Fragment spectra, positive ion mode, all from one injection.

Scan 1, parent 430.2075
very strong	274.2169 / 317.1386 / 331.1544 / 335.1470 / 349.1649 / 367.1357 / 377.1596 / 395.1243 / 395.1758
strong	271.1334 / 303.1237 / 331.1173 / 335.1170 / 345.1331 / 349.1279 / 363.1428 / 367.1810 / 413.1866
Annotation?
The ion is C20H32NO9+. Estimated probability 1.00. It comes off at 5.8 min.
Peak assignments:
- 271.1334 C17H19O3+ loss of C3H13NO6
- 274.2169 C18H28NO+ loss of C2H4O8
- 303.1237 C17H19O5+ loss of C3H13NO4
- 317.1386 C18H21O5+ loss of C2H11NO4
- 331.1173 C18H19O6+ loss of C2H13NO3
- 331.1544 C19H23O5+ loss of CH9NO4
- 345.1331 C19H21O6+ loss of CH11NO3
- 349.1279 C18H21O7+ loss of C2H11NO2
- 349.1649 C19H25O6+ loss of CH7NO3
- 363.1428 C19H23O7+ loss of CH9NO2
- 377.1596 C20H25O7+ loss of 2 H2O + NH3

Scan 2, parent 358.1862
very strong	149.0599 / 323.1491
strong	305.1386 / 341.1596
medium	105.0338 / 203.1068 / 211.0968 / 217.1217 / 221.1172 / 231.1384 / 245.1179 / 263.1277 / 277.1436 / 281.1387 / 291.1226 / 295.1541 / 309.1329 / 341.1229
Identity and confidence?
Likely formula C17H24O7 ([M+NH4]+, ion C17H28NO7+). Likely class: Benzene and substituted derivatives. Estimated probability 0.97. It comes off at 6.1 min.
Peak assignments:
- 105.0338 C7H5O+
- 149.0599 C9H9O2+
- 211.0968 C11H15O4+ loss of C6H13NO3
- 217.1217 C14H17O2+ loss of C3H11NO5
- 221.1172 C13H17O3+ loss of C4H11NO4
- 231.1384 C15H19O2+ loss of C2H9NO5
- 245.1179 C15H17O3+ loss of C2H11NO4
- 263.1277 C15H19O4+ loss of C2H9NO3
- 277.1436 C16H21O4+ loss of CH7NO3
- 281.1387 C15H21O5+ loss of C2H7NO2
- 291.1226 C16H19O5+ loss of CH9NO2
- 295.1541 C16H23O5+ loss of CH5NO2
- 305.1386 C17H21O5+ loss of 2 H2O + NH3
- 309.1329 C16H21O6+ loss of CH7NO
- 323.1491 C17H23O6+ loss of H2O + NH3
- 341.1596 C17H25O7+ loss of NH3

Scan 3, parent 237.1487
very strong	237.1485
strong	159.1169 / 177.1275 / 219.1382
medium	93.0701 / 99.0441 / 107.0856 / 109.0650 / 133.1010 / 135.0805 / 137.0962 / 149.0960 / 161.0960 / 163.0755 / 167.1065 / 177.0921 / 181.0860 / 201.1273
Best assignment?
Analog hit: parthenolide | C=C1C(=O)OC2C1CCC(C)=CCCC1(C)OC21 | [M+H]+ | delta -12.0000 | -C. Likely C14H20O3, observed as [M+H]+. The link is tentative. It comes off at 6.2 min.
Peak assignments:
- 93.0701 C7H9+ loss of C7H12O3
- 107.0856 C8H11+ loss of C6H10O3
- 109.0650 C7H9O+ loss of C7H12O2
- 133.1010 C10H13+ loss of C4H8O3
- 135.0805 C9H11O+ loss of C5H10O2
- 149.0960 C10H13O+ loss of C4H8O2
- 159.1169 C12H15+ loss of C2H6O3
- 161.0960 C11H13O+ loss of C3H8O2
- 163.0755 C10H11O2+ loss of C4H10O
- 177.0921 C11H13O2+ loss of C3H8O
- 177.1275 C12H17O+ loss of C2H4O2
- 201.1273 C14H17O+ loss of 2 H2O
- 219.1382 C14H19O2+ loss of H2O
- 237.1485 C14H21O3+ (precursor)

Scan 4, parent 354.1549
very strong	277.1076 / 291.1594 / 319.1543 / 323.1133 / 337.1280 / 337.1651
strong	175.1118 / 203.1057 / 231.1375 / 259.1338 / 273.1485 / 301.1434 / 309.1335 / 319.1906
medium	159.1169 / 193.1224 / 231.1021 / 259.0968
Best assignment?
Likely formula C17H20O7 ([M+NH4]+, ion C17H24NO7+). Estimated probability 0.97. It comes off at 6.8 min.
Peak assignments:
- 159.1169 C12H15+ loss of C5H9NO7
- 175.1118 C12H15O+ loss of C5H9NO6
- 193.1224 C12H17O2+ loss of C5H7NO5
- 231.1021 C14H15O3+ loss of C3H9NO4
- 231.1375 C15H19O2+ loss of C2H5NO5
- 259.0968 C15H15O4+ loss of C2H9NO3
- 259.1338 C16H19O3+ loss of CH5NO4
- 277.1076 C15H17O5+ loss of C2H7NO2
- 309.1335 C16H21O6+ loss of CH3NO
- 323.1133 C16H19O7+ loss of CH5N
- 337.1280 C17H21O7+ loss of NH3

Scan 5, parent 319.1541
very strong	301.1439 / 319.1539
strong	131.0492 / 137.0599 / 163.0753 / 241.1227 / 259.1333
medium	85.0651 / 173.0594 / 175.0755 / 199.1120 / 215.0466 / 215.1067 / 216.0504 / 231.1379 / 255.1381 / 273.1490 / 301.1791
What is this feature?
The ion is C18H23O5+. Estimated probability 0.99. It comes off at 7.1 min.
Peak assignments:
- 85.0651 C5H9O+
- 131.0492 C9H7O+ loss of C9H16O4
- 137.0599 C8H9O2+ loss of C10H14O3
- 163.0753 C10H11O2+ loss of C8H12O3
- 173.0594 C11H9O2+ loss of C7H14O3
- 175.0755 C11H11O2+ loss of C7H12O3
- 199.1120 C14H15O+ loss of C4H8O4
- 215.1067 C14H15O2+ loss of C4H8O3
- 231.1379 C15H19O2+ loss of C3H4O3
- 241.1227 C16H17O2+ loss of C2H6O3
- 255.1381 C17H19O2+ loss of CH2O2 + H2O
- 259.1333 C16H19O3+ loss of C2H4O2
- 273.1490 C17H21O3+ loss of CH2O2
- 301.1439 C18H21O4+ loss of H2O
- 319.1539 C18H23O5+ (precursor)

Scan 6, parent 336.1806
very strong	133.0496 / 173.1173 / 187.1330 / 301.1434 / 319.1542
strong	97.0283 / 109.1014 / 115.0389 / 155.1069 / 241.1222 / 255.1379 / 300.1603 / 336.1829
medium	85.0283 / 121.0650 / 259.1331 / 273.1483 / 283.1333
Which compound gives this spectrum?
The ion is C18H26NO5+. Estimated probability 1.00. It comes off at 7.1 min.
Peak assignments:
- 85.0283 C4H5O2+
- 97.0283 C5H5O2+
- 109.1014 C8H13+
- 115.0389 C5H7O3+
- 121.0650 C8H9O+
- 133.0496 C5H9O4+
- 155.1069 C9H15O2+ loss of C9H11NO3
- 173.1173 C9H17O3+ loss of C9H9NO2
- 187.1330 C10H19O3+ loss of C8H7NO2
- 241.1222 C16H17O2+ loss of C2H9NO3
- 255.1379 C17H19O2+ loss of CH7NO3
- 259.1331 C16H19O3+ loss of C2H7NO2
- 273.1483 C17H21O3+ loss of CH5NO2
- 283.1333 C18H19O3+ loss of 2 H2O + NH3
- 300.1603 C18H22NO3+ loss of 2 H2O
- 301.1434 C18H21O4+ loss of H2O + NH3
- 319.1542 C18H23O5+ loss of NH3
- 336.1829 C18H26NO5+ (precursor)

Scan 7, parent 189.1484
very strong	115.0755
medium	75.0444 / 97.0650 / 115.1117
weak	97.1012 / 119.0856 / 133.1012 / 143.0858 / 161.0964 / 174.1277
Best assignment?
Likely formula C10H20O3 ([M+H]+, ion C10H21O3+). Estimated probability 0.93. It comes off at 7.5 min.
Peak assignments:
- 75.0444 C3H7O2+ loss of C7H14O
- 97.0650 C6H9O+ loss of C4H12O2
- 115.0755 C6H11O2+ loss of C4H10O
- 115.1117 C7H15O+ loss of C3H6O2
- 119.0856 C9H11+ loss of CH10O3

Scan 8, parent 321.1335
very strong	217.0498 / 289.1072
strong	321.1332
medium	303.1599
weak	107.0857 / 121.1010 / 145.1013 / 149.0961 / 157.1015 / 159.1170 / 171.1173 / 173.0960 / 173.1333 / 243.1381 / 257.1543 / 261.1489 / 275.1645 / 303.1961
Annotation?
Likely formula C17H20O6 ([M+H]+, ion C17H21O6+). Estimated probability 0.94. It comes off at 7.8 min.
Peak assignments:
- 217.0498 C12H9O4+ loss of C5H12O2
- 289.1072 C16H17O5+ loss of CH4O
- 321.1332 C17H21O6+ (precursor)

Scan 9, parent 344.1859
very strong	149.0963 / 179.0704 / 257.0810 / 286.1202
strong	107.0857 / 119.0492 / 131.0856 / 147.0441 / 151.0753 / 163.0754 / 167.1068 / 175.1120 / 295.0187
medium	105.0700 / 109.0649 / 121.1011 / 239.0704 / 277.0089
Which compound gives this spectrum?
The ion is C20H26NO4+. Estimated probability 1.00. It comes off at 8.1 min.
Peak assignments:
- 105.0700 C8H9+
- 107.0857 C8H11+
- 109.0649 C7H9O+
- 119.0492 C8H7O+
- 121.1011 C9H13+
- 131.0856 C10H11+
- 147.0441 C9H7O2+ loss of C11H19NO2
- 149.0963 C10H13O+ loss of C10H13NO3
- 151.0753 C9H11O2+ loss of C11H15NO2
- 163.0754 C10H11O2+ loss of C10H15NO2
- 167.1068 C10H15O2+ loss of C10H11NO2
- 175.1120 C12H15O+ loss of C8H11NO3
- 179.0704 C10H11O3+ loss of C10H15NO
- 257.0810 C15H13O4+ loss of C5H13N
- 286.1202 C17H18O4+•

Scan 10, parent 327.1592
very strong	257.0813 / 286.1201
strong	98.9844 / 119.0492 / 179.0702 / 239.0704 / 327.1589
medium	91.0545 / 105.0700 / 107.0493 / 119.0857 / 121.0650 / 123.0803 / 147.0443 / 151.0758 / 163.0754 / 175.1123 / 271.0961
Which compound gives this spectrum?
The ion is C20H23O4+. Estimated probability 1.00. It comes off at 8.2 min.
Peak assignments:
- 91.0545 C7H7+
- 105.0700 C8H9+
- 107.0493 C7H7O+
- 119.0492 C8H7O+
- 119.0857 C9H11+
- 121.0650 C8H9O+
- 123.0803 C8H11O+
- 147.0443 C9H7O2+ loss of C11H16O2
- 151.0758 C9H11O2+ loss of C11H12O2
- 163.0754 C10H11O2+ loss of C10H12O2
- 175.1123 C12H15O+ loss of C8H8O3
- 179.0702 C10H11O3+ loss of C10H12O
- 239.0704 C15H11O3+ loss of C5H12O
- 257.0813 C15H13O4+ loss of C5H10
- 271.0961 C16H15O4+ loss of C4H8
- 286.1201 C17H18O4+•
- 327.1589 C20H23O4+ (precursor)

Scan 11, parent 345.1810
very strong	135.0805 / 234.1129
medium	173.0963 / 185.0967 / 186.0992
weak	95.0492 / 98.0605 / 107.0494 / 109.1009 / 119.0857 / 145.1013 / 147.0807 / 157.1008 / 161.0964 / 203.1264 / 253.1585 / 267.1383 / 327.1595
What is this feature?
The ion is C19H25N2O4+. Estimated probability 0.97. It comes off at 8.3 min.
Peak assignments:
- 107.0494 C7H7O+
- 135.0805 C9H11O+
- 161.0964 C11H13O+ loss of C8H12N2O3
- 173.0963 C12H13O+ loss of C7H12N2O3
- 185.0967 C13H13O+ loss of C6H12N2O3
- 234.1129 C13H16NO3+ loss of C6H9NO

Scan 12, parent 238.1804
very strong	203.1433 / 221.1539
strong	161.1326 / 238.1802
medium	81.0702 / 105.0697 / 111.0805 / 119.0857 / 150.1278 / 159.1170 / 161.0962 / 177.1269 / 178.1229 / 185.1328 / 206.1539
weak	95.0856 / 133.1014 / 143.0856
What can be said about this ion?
The ion is C14H24NO2+. Estimated probability 0.98. It comes off at 8.6 min.
Peak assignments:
- 81.0702 C6H9+ loss of C8H15NO2
- 95.0856 C7H11+ loss of C7H13NO2
- 105.0697 C8H9+ loss of C6H15NO2
- 111.0805 C7H11O+ loss of C7H13NO
- 119.0857 C9H11+ loss of C5H13NO2
- 133.1014 C10H13+ loss of C4H11NO2
- 143.0856 C11H11+ loss of C3H13NO2
- 150.1278 C10H16N+ loss of C4H8O2
- 159.1170 C12H15+ loss of C2H9NO2
- 161.0962 C11H13O+ loss of C3H11NO
- 161.1326 C12H17+ loss of C2H7NO2
- 177.1269 C12H17O+ loss of C2H7NO
- 178.1229 C11H16NO+ loss of C3H8O
- 185.1328 C14H17+ loss of 2 H2O + NH3
- 203.1433 C14H19O+ loss of H2O + NH3
- 206.1539 C13H20NO+ loss of CH4O
- 221.1539 C14H21O2+ loss of NH3
- 238.1802 C14H24NO2+ (precursor)

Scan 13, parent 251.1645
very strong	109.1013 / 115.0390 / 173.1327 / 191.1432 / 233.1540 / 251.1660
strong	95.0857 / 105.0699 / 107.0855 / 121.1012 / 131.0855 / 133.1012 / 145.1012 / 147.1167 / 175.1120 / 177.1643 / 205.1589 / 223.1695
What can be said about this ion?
Not annotated. It comes off at 8.7 min.

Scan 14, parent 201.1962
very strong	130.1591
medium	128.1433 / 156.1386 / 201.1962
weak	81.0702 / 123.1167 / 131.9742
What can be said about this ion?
Likely formula C11H24N2O ([M+H]+, ion C11H25N2O+). Estimated probability 0.88. It comes off at 9.0 min.
Peak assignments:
- 128.1433 C8H18N+ loss of C3H7NO
- 130.1591 C8H20N+ loss of C3H5NO
- 156.1386 C9H18NO+ loss of C2H7N
- 201.1962 C11H25N2O+ (precursor)

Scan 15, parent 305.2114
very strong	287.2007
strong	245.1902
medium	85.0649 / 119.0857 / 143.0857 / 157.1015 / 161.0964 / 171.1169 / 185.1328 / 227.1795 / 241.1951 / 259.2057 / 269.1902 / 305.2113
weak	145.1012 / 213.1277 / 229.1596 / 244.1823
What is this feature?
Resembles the [M+H]+ spectrum of hydroxyprogesterone (CC(=O)C1(O)CCC2C3CCC4=CC(=O)CCC4(C)C3CCC21C, m/z 331.2268); the precursor differs by -C2H2. So [M+H]+ of C19H28O3. The formula is firmer than the structure. It comes off at 9.0 min.
Peak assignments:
- 119.0857 C9H11+ loss of C10H18O3
- 145.1012 C11H13+ loss of C8H16O3
- 157.1015 C12H13+ loss of C7H16O3
- 171.1169 C13H15+ loss of C6H14O3
- 185.1328 C14H17+ loss of C5H12O3
- 227.1795 C17H23+ loss of C2H6O3
- 229.1596 C16H21O+ loss of C3H8O2
- 241.1951 C18H25+ loss of CH2O2 + H2O
- 245.1902 C17H25O+ loss of C2H4O2
- 259.2057 C18H27O+ loss of CH2O2
- 269.1902 C19H25O+ loss of 2 H2O
- 287.2007 C19H27O2+ loss of H2O
- 305.2113 C19H29O3+ (precursor)

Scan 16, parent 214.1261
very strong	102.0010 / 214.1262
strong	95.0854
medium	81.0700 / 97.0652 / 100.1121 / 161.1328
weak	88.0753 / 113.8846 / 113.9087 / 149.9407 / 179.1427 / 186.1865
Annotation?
Best structure, with high confidence: Octhilinone, CCCCCCCCn1sccc1=O (C11H19NOS, [M+H]+). Estimated probability 0.90. It comes off at 9.5 min.
Peak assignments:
- 81.0700 C6H9+ loss of C5H11NOS
- 95.0854 C7H11+ loss of C4H9NOS
- 97.0652 C6H9O+ loss of C5H11NS
- 100.1121 C6H14N+ loss of C5H6OS
- 102.0010 C3H4NOS+ loss of C8H16
- 214.1262 C11H20NOS+ (precursor)
Chance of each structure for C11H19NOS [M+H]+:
- Octhilinone, CCCCCCCCn1sccc1=O 0.90
- not listed 0.10

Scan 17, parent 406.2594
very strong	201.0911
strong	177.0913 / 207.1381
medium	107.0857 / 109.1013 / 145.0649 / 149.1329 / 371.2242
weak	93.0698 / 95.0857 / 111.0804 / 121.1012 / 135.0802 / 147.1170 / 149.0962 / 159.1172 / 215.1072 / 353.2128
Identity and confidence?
The ion is C23H36NO5+. Estimated probability 1.00. It comes off at 9.6 min.
Peak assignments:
- 95.0857 C7H11+
- 107.0857 C8H11+
- 109.1013 C8H13+
- 111.0804 C7H11O+
- 121.1012 C9H13+
- 145.0649 C10H9O+
- 149.0962 C10H13O+
- 149.1329 C11H17+
- 177.0913 C11H13O2+
- 201.0911 C13H13O2+
- 207.1381 C13H19O2+ loss of C10H17NO3
- 215.1072 C14H15O2+ loss of C9H21NO3

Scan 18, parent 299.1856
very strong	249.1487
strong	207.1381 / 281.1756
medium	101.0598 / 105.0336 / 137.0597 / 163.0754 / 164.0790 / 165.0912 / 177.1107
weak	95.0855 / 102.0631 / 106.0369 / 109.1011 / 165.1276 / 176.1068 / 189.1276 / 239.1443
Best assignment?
Tentative composition C16H27O5+. Estimated probability 0.88. It comes off at 9.7 min.
Peak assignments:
- 101.0598 C5H9O2+ loss of C11H18O3
- 105.0336 C7H5O+ loss of C9H22O4
- 137.0597 C8H9O2+ loss of C8H18O3
- 163.0754 C10H11O2+ loss of C6H16O3
- 165.0912 C10H13O2+ loss of C6H14O3
- 207.1381 C13H19O2+ loss of C3H8O3
- 249.1487 C15H21O3+ loss of CH6O2
- 281.1756 C16H25O4+ loss of H2O

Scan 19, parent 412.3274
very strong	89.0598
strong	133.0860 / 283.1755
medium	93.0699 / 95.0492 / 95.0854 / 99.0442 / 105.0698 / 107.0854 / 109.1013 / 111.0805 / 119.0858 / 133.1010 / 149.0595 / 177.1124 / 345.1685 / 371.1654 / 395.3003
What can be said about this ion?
Likely formula C20H42O7 ([M+NH4]+, ion C20H46NO7+). Likely class: Organooxygen compounds. Estimated probability 0.94. It comes off at 9.7 min.
Peak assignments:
- 89.0598 C4H9O2+
- 93.0699 C7H9+
- 95.0492 C6H7O+
- 95.0854 C7H11+
- 99.0442 C5H7O2+
- 105.0698 C8H9+
- 107.0854 C8H11+
- 109.1013 C8H13+
- 111.0805 C7H11O+
- 119.0858 C9H11+
- 133.0860 C6H13O3+
- 133.1010 C10H13+
- 149.0595 C9H9O2+
- 177.1124 C8H17O4+
- 283.1755 C12H27O7+ loss of C8H19N
- 395.3003 C20H43O7+ loss of NH3
Chance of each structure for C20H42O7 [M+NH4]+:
- CCCCCCCCOCCOCCOCCOCCOCCOCCO 0.43
- not listed 0.57

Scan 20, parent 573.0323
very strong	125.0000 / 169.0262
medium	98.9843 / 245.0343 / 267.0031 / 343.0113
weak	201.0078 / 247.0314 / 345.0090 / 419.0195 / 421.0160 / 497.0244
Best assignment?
Unassigned. It comes off at 9.7 min.

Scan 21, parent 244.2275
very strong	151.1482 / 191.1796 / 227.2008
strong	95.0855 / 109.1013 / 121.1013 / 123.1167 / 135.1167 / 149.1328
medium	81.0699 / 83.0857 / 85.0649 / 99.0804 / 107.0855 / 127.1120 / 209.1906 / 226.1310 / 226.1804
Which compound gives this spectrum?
The ion is C14H30NO2+. Estimated probability 1.00. It comes off at 9.8 min.
Peak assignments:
- 81.0699 C6H9+ loss of C8H21NO2
- 83.0857 C6H11+ loss of C8H19NO2
- 85.0649 C5H9O+ loss of C9H21NO
- 95.0855 C7H11+ loss of C7H19NO2
- 99.0804 C6H11O+ loss of C8H19NO
- 107.0855 C8H11+ loss of C6H19NO2
- 109.1013 C8H13+ loss of C6H17NO2
- 121.1013 C9H13+ loss of C5H17NO2
- 123.1167 C9H15+ loss of C5H15NO2
- 127.1120 C8H15O+ loss of C6H15NO
- 149.1328 C11H17+ loss of C3H13NO2
- 151.1482 C11H19+ loss of C3H11NO2
- 191.1796 C14H23+ loss of 2 H2O + NH3
- 209.1906 C14H25O+ loss of H2O + NH3
- 227.2008 C14H27O2+ loss of NH3

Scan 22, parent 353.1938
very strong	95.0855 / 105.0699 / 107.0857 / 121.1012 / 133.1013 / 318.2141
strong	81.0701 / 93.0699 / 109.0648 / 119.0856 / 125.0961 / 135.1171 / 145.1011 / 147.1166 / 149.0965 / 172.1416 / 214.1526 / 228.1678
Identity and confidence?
Likely formula C17H30O6 ([M+Na]+, ion C17H30NaO6+). Likely class: Fatty Acyls. Another ion of the same compound would help confirm this. Estimated probability 0.91. It comes off at 9.9 min.
Peak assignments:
- 81.0701 C6H9+
- 93.0699 C7H9+
- 95.0855 C7H11+
- 105.0699 C8H9+
- 107.0857 C8H11+
- 109.0648 C7H9O+
- 119.0856 C9H11+
- 121.1012 C9H13+
- 125.0961 C8H13O+
- 133.1013 C10H13+
- 135.1171 C10H15+
- 145.1011 C11H13+
- 147.1166 C11H15+
- 149.0965 C10H13O+

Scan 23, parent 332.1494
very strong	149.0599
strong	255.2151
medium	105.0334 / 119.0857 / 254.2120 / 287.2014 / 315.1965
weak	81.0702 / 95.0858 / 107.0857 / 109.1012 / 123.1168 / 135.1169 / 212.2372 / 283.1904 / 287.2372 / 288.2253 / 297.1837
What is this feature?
The ion is C18H22NO5+. Estimated probability 0.97. It comes off at 10.0 min.
Peak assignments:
- 95.0858 C7H11+
- 105.0334 C7H5O+
- 109.1012 C8H13+
- 119.0857 C9H11+
- 149.0599 C9H9O2+ loss of C9H13NO3

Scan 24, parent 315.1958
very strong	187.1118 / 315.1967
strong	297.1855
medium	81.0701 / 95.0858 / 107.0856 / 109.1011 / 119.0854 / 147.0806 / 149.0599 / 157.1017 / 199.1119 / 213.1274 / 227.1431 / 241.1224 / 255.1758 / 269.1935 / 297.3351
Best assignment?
The ion is C20H27O3+. Estimated probability 0.99. It comes off at 10.2 min.
Peak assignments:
- 81.0701 C6H9+
- 95.0858 C7H11+
- 107.0856 C8H11+
- 109.1011 C8H13+
- 119.0854 C9H11+ loss of C11H16O3
- 147.0806 C10H11O+ loss of C10H16O2
- 149.0599 C9H9O2+ loss of C11H18O
- 157.1017 C12H13+ loss of C8H14O3
- 187.1118 C13H15O+ loss of C7H12O2
- 199.1119 C14H15O+ loss of C6H12O2
- 213.1274 C15H17O+ loss of C5H10O2
- 227.1431 C16H19O+ loss of C4H8O2
- 241.1224 C16H17O2+ loss of C4H10O
- 297.1855 C20H25O2+ loss of H2O
- 315.1967 C20H27O3+ (precursor)

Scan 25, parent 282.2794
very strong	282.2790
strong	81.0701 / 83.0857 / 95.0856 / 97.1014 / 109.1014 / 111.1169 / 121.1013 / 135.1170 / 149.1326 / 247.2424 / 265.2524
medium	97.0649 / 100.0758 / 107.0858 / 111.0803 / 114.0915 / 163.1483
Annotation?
The ion is C18H36NO+. Likely class: Fatty Acyls. Estimated probability 1.00. It comes off at 10.3 min.
Peak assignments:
- 81.0701 C6H9+
- 83.0857 C6H11+ loss of C12H25NO
- 95.0856 C7H11+ loss of C11H25NO
- 97.0649 C6H9O+ loss of C12H27N
- 97.1014 C7H13+ loss of C11H23NO
- 100.0758 C5H10NO+ loss of C13H26
- 107.0858 C8H11+ loss of C10H25NO
- 109.1014 C8H13+ loss of C10H23NO
- 111.0803 C7H11O+ loss of C11H25N
- 111.1169 C8H15+ loss of C10H21NO
- 114.0915 C6H12NO+ loss of C12H24
- 121.1013 C9H13+ loss of C9H23NO
- 135.1170 C10H15+ loss of C8H21NO
- 149.1326 C11H17+ loss of C7H19NO
- 247.2424 C18H31+ loss of H2O + NH3
- 265.2524 C18H33O+ loss of NH3
- 282.2790 C18H36NO+ (precursor)

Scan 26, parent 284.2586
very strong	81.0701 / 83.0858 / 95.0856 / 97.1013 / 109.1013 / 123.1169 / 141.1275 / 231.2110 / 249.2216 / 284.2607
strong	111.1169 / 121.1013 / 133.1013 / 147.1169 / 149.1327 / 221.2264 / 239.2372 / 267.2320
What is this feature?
The ion is C17H34NO2+. Estimated probability 1.00. It comes off at 10.3 min.
Peak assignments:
- 81.0701 C6H9+
- 83.0858 C6H11+
- 95.0856 C7H11+ loss of C10H23NO2
- 97.1013 C7H13+ loss of C10H21NO2
- 109.1013 C8H13+ loss of C9H21NO2
- 111.1169 C8H15+ loss of C9H19NO2
- 121.1013 C9H13+ loss of C8H21NO2
- 123.1169 C9H15+ loss of C8H19NO2
- 133.1013 C10H13+ loss of C7H21NO2
- 141.1275 C9H17O+ loss of C8H17NO
- 147.1169 C11H15+ loss of C6H19NO2
- 149.1327 C11H17+ loss of C6H17NO2
- 221.2264 C16H29+ loss of CH5NO2
- 231.2110 C17H27+ loss of 2 H2O + NH3
- 239.2372 C16H31O+ loss of CH3NO
- 249.2216 C17H29O+ loss of H2O + NH3
- 267.2320 C17H31O2+ loss of NH3
- 284.2607 C17H34NO2+ (precursor)

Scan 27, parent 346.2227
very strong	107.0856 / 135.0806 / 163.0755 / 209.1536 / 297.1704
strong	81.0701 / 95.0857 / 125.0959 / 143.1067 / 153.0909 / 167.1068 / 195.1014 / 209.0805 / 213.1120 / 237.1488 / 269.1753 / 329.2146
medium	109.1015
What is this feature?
Likely formula C17H28O6 ([M+NH4]+, ion C17H32NO6+). Estimated probability 0.96. It comes off at 10.4 min.
Peak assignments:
- 81.0701 C6H9+
- 95.0857 C7H11+
- 107.0856 C8H11+
- 109.1015 C8H13+
- 125.0959 C8H13O+
- 135.0806 C9H11O+
- 143.1067 C8H15O2+
- 153.0909 C9H13O2+ loss of C8H19NO4
- 163.0755 C10H11O2+ loss of C7H21NO4
- 167.1068 C10H15O2+ loss of C7H17NO4
- 209.1536 C13H21O2+ loss of C4H11NO4
- 213.1120 C11H17O4+ loss of C6H15NO2
- 237.1488 C14H21O3+ loss of C3H11NO3
- 269.1753 C15H25O4+ loss of C2H7NO2
- 297.1704 C16H25O5+ loss of CH7NO

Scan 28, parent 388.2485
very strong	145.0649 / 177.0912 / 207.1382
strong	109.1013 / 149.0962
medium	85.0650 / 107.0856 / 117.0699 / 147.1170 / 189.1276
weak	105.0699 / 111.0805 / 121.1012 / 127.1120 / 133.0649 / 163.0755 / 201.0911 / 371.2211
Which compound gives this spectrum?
The ion is C23H34NO4+. Estimated probability 0.99. It comes off at 10.5 min.
Peak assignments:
- 85.0650 C5H9O+
- 107.0856 C8H11+
- 109.1013 C8H13+
- 111.0805 C7H11O+
- 117.0699 C9H9+
- 145.0649 C10H9O+
- 147.1170 C11H15+
- 149.0962 C10H13O+
- 177.0912 C11H13O2+
- 189.1276 C13H17O+ loss of C10H17NO3
- 207.1382 C13H19O2+ loss of C10H15NO2

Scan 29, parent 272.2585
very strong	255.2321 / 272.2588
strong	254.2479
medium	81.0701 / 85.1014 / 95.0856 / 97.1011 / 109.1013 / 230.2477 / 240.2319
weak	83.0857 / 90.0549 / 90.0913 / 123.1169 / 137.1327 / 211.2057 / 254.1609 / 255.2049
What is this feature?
Level 3: C16H33NO2 | [M+H]+ | Myristoyl Ethanolamide or isomer | CCCCCCCCCCCCCC(=O)NCCO In shorthand, NAE 14:0. Branching and double-bond position are not determined by this spectrum. (Organic nitrogen compounds > Organonitrogen compounds). It comes off at 10.5 min.
Peak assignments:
- 81.0701 C6H9+ loss of C10H25NO2
- 83.0857 C6H11+ loss of C10H23NO2
- 85.1014 C6H13+ loss of C10H21NO2
- 95.0856 C7H11+ loss of C9H23NO2
- 97.1011 C7H13+ loss of C9H21NO2
- 109.1013 C8H13+ loss of C8H21NO2
- 123.1169 C9H15+ loss of C7H19NO2
- 211.2057 C14H27O+ loss of C2H7NO
- 254.2479 C16H32NO+ loss of H2O
- 255.2321 C16H31O2+ loss of NH3
- 272.2588 C16H34NO2+ (precursor)

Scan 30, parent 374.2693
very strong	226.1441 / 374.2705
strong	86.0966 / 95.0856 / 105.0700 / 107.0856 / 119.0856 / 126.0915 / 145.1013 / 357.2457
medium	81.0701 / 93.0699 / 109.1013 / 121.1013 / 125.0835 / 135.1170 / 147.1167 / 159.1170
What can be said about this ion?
Likely formula C23H35NO3 ([M+H]+, ion C23H36NO3+). Estimated probability 0.85. It comes off at 10.6 min.
Peak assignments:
- 81.0701 C6H9+
- 86.0966 C5H12N+
- 93.0699 C7H9+
- 95.0856 C7H11+
- 105.0700 C8H9+
- 107.0856 C8H11+
- 109.1013 C8H13+
- 119.0856 C9H11+
- 121.1013 C9H13+
- 126.0915 C7H12NO+
- 135.1170 C10H15+
- 145.1013 C11H13+
- 147.1167 C11H15+
- 159.1170 C12H15+
- 226.1441 C12H20NO3+ loss of C11H16
- 374.2705 C23H36NO3+ (precursor)

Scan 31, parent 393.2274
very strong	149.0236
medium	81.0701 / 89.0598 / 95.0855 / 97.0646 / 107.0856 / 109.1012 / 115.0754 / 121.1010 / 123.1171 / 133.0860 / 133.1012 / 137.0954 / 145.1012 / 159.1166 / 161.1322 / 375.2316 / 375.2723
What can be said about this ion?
Likely formula C22H32O6 ([M+H]+, ion C22H33O6+). Estimated probability 0.95. It comes off at 10.7 min.
Peak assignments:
- 81.0701 C6H9+
- 95.0855 C7H11+
- 97.0646 C6H9O+
- 107.0856 C8H11+
- 109.1012 C8H13+
- 115.0754 C6H11O2+
- 121.1010 C9H13+
- 123.1171 C9H15+
- 133.1012 C10H13+
- 137.0954 C9H13O+
- 145.1012 C11H13+
- 149.0236 C8H5O3+
- 159.1166 C12H15+
- 161.1322 C12H17+

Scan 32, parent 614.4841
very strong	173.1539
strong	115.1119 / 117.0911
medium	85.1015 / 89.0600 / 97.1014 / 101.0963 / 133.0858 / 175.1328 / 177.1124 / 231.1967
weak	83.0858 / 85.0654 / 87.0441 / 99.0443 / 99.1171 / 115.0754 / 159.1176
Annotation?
Likely formula C31H64O10 ([M+NH4]+, ion C31H68NO10+). Likely class: Organooxygen compounds. Estimated probability 0.96. It comes off at 10.8 min.
Peak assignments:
- 85.1015 C6H13+
- 89.0600 C4H9O2+
- 97.1014 C7H13+
- 101.0963 C6H13O+
- 115.1119 C7H15O+
- 117.0911 C6H13O2+
- 133.0858 C6H13O3+
- 173.1539 C10H21O2+
- 175.1328 C9H19O3+
- 177.1124 C8H17O4+
- 231.1967 C13H27O3+
Chance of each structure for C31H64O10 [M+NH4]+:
- CCCCOCC(C)OCC(C)OCC(C)OCC(C)OCC(C)OCC(C)OCC(C)OCC(C)OCC(C)O 0.43
- CCCCOC(C)COC(C)COC(C)COC(C)COC(C)COC(C)COC(C)COC(C)COC(C)CO 0.14
- not listed 0.43

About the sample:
Source given for the study: environmental samples
Acquired on: Q Exactive
Setting: coral reef
Material: reef water dissolved organic matter
Study: Moorea2021 Diel PearlJam Recharge
